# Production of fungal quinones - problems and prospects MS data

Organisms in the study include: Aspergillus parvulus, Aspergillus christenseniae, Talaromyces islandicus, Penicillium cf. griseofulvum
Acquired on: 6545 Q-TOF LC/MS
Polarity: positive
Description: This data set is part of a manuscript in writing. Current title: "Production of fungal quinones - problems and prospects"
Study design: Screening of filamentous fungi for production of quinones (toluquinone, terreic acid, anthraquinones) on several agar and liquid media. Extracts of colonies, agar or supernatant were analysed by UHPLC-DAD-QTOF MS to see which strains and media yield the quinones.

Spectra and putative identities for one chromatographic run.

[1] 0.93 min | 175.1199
60.0548=94.3%;
70.0643=36.2% "C4H8N+";
72.0800=11.7% "C4H10N+";
116.0701=79.4% "C5H10NO2+ (*CCCC(N)C(=O)O)";
130.0972=13.2% "C5H12N3O+ (loss of CH3NO)";
157.1078=5.2% "C6H13N4O+ (loss of H2O)";
158.0928=29.7% "C6H12N3O2+ (loss of NH3)";
175.1188=100.0% "precursor"
Interpretation: Putatively Arginine (C6H14N4O2, [M+H]+): N=C(N)NCCCC(N)C(=O)O Isomers are not excluded.

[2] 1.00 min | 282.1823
72.0801=21.8% "C4H10N+";
84.0806=10.4% "C5H10N+";
109.0278=13.8% "C6H5O2+";
137.0232=100.0% "C7H5O3+"
Interpretation: Likely formula C14H23N3O3 ([M+H]+, ion C14H24N3O3+). Class: Benzene and substituted derivatives.
Ranked candidates for C14H23N3O3 [M+H]+: N-[3-(4-aminobutylamino)propyl]-2,3-dihydroxybenzamide, NCCCCNCCCNC(=O)c1cccc(O)c1O, p=0.09; N-[3-(4-aminobutylamino)propyl]-3,4-dihydroxybenzamide, NCCCCNCCCNC(=O)c1ccc(O)c(O)c1, p=0.09; NCCCCNCCCNC(=O)c1cc(O)ccc1O (in silico), p=0.06; NCCCNCCCCNC(=O)c1cc(O)ccc1O (in silico), p=0.03; something else, p=0.73

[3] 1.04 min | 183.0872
43.0170=13.0%;
45.0325=11.3%;
55.0177=13.0% "C3H3O+";
55.0537=13.8% "C4H7+";
57.0329=32.4% "C3H5O+";
61.0284=28.2% "C2H5O2+";
69.0332=100.0% "C4H5O+";
83.0488=23.4% "C5H7O+";
85.0285=28.8% "C4H5O2+ (loss of C2H10O4)";
99.0437=7.4% "C5H7O2+ (loss of CH8O4)"
Interpretation: C6H14O6, [M+H]+: Mannitol or an isomer (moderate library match). OCC(O)C(O)C(O)C(O)CO

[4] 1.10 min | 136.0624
40.0177=27.8% "C2H2N+ (loss of C3H4N4)";
53.0130=4.2% "C2HN2+ (loss of C3H5N3)";
55.0280=23.4% "C2H3N2+ (loss of C3H3N3)";
65.0132=100.0% "C3HN2+ (loss of C2H5N3)";
65.0378=9.0%;
67.0281=25.0% "C3H3N2+ (loss of C2H3N3)";
77.0141=4.4% "C4HN2+ (loss of CH5N3)";
92.0233=48.3% "C4H2N3+ (loss of CH4N2)";
119.0341=54.9% "C5H3N4+ (loss of NH3)"
Interpretation: Neutral formula C5H5N5 ([M+H]+); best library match Adenine, SMILES Nc1ncnc2[nH]cnc12. Stereochemistry is not determined. Belongs to Organoheterocyclic compounds / Imidazopyrimidines.

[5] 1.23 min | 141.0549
41.0381=6.6% "C3H5+";
55.0174=30.6% "C3H3O+ (loss of C4H6O2)";
55.0533=10.9% "C4H7+ (loss of C3H2O3)";
57.0328=14.6% "C3H5O+ (loss of C4H4O2)";
67.0543=9.1% "C5H7+ (loss of C2H2O3)";
71.0473=9.0%;
83.0487=39.5% "C5H7O+ (loss of C2H2O2)";
95.0498=11.1% "C6H7O+ (loss of CH2O2)";
113.0591=100.0% "C6H9O2+ (loss of CO)";
123.0260=8.6%
Interpretation: The ion is C7H9O3+.

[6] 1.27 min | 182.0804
73.0275=6.8% "C3H5O2+";
87.0437=8.6% "C4H7O2+ (loss of C5H5NO)";
91.0533=11.7% "C7H7+ benzyl/tropylium";
119.0489=11.2% "C8H7O+ (loss of CH5NO2)";
123.0429=30.5% "C7H7O2+ (loss of C2H5NO)";
136.0749=100.0% "C8H10NO+ tyrosine immonium";
140.9595=13.7%;
147.0436=20.2% "C9H7O2+ (loss of H2O + NH3)";
165.0549=50.8% "C9H9O3+ (loss of NH3)";
182.0792=11.3% "precursor"
Interpretation: C9H11NO3, seen as [M+H]+; assigned to Tyrosine, NC(Cc1ccc(O)cc1)C(=O)O. Class: Carboxylic acids and derivatives.
Ranked candidates for C9H11NO3 [M+H]+: Tyrosine, NC(Cc1ccc(O)cc1)C(=O)O, p=0.90; something else, p=0.10

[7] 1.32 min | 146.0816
43.0166=13.9% "C2H3O+";
45.0322=9.9%;
68.0489=4.8% "C4H6N+ (loss of C2H6O3)";
69.0332=11.3% "C4H5O+ (loss of C2H7NO2)";
85.9925=4.1%;
86.0593=100.0% "C4H8NO+ (*CCN=C(C)O)";
87.0426=6.3%
Interpretation: [M+H]+, C6H11NO3, CC(O)=NCCCC(=O)O, 4-acetamidobutanoate [level 2]. Class: Carboxylic acids and derivatives.

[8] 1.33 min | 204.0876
83.9645=10.0%;
86.9512=6.7%;
92.0011=12.6%;
98.0587=17.8% "C5H8NO+";
116.0693=11.4% "C5H10NO2+ (loss of C3H4O3)";
126.0549=10.3% "C6H8NO2+ (loss of C2H6O3)";
127.0366=6.5%;
144.0650=49.0% "C6H10NO3+ (loss of C2H4O2)";
158.0831=6.3%;
186.0757=100.0% "C8H12NO4+ (loss of H2O)"
Interpretation: The ion is C8H14NO5+.

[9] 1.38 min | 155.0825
43.0533=15.9% "C3H7+";
55.0537=4.6% "C4H7+";
58.0286=12.2% "C2H4NO+ (loss of C5H7NO)";
67.0415=4.1%;
68.0491=7.6% "C4H6N+ (loss of C3H5NO2)";
70.0643=100.0% "C4H8N+ (loss of C3H3NO2)";
82.0641=16.2% "C5H8N+ (loss of C2H3NO2)"
Interpretation: Likely formula C7H10N2O2 ([M+H]+, ion C7H11N2O2+).
Ranked candidates for C7H10N2O2 [M+H]+: Cyclo-prolylglycine, O=C1NCC(=O)N2CCCC12, p=0.37; 3-prop-2-enylpiperazine-2,5-dione, C=CCC1NC(=O)CNC1=O, p=0.15; 3-propan-2-ylidenepiperazine-2,5-dione, CC(C)=C1NC(=O)CNC1=O, p=0.06; 6,7,8,8a-tetrahydro-4H-pyrrolo[1,2-a]pyrazine-1,3-dione, O=C1CN2CCCC2C(=O)N1, p=0.03; something else, p=0.39

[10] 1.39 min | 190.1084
84.0809=73.3% "C5H10N+";
85.0641=88.3% "C5H9O+";
102.0905=98.5% "C5H12NO+ (loss of C3H4O3)";
103.9550=25.1%;
112.0379=14.3% "C5H6NO2+ (loss of C3H10O2)";
130.0479=12.0%;
144.1019=100.0% "C7H14NO2+ (loss of CH2O2)";
148.0583=12.4%;
148.0963=56.5% "C6H14NO3+ (loss of C2H2O)";
190.1068=29.3% "precursor"
Interpretation: The ion is C8H16NO4+.

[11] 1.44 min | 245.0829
67.0173=7.3% "C4H3O+";
107.0483=100.0% "C7H7O+";
110.0363=21.0% "C6H6O2+•";
123.0443=14.6% "C7H7O2+";
128.0617=7.5%;
135.0438=78.6% "C8H7O2+";
171.0799=8.2% "C12H11O+ (loss of C2H2O3)";
199.0751=24.6% "C13H11O2+ (loss of CH2O2)";
227.0701=12.3% "C14H11O3+ (loss of H2O)";
245.0801=12.4% "precursor"
Interpretation: Likely formula C14H12O4 ([M+H]+, ion C14H13O4+). Class: Stilbenes.
Ranked candidates for C14H12O4 [M+H]+: Oxyresveratrol, Oc1cc(O)cc(C=Cc2ccc(O)cc2O)c1, p=0.15; piceatannol, Oc1cc(O)cc(C=Cc2ccc(O)c(O)c2)c1, p=0.11; Gnetol, Oc1cc(O)cc(C=Cc2c(O)cccc2O)c1, p=0.04; 5-[(E)-2-(3,5-dihydroxyphenyl)ethenyl]benzene-1,3-diol, Oc1cc(O)cc(C=Cc2cc(O)cc(O)c2)c1, p=0.03; something else, p=0.67

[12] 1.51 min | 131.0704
41.0382=23.9% "C3H5+ (loss of C3H6O3)";
43.0170=42.5% "C2H3O+ (loss of C4H8O2)";
43.0534=20.4% "C3H7+ (loss of C3H4O3)";
69.0692=100.0% "C5H9+ (loss of CH2O3)";
71.0120=4.7%;
71.0486=39.4% "C4H7O+ (loss of C2H4O2)";
85.0282=6.7% "C4H5O2+ (loss of C2H6O)";
89.0591=12.8% "C4H9O2+ (loss of C2H2O)";
113.0592=33.8% "C6H9O2+ (loss of H2O)";
131.0692=14.5% "precursor"
Interpretation: Putatively Mevalolactone (C6H10O3, [M+H]+): O1CCC(C)(O)CC1=O
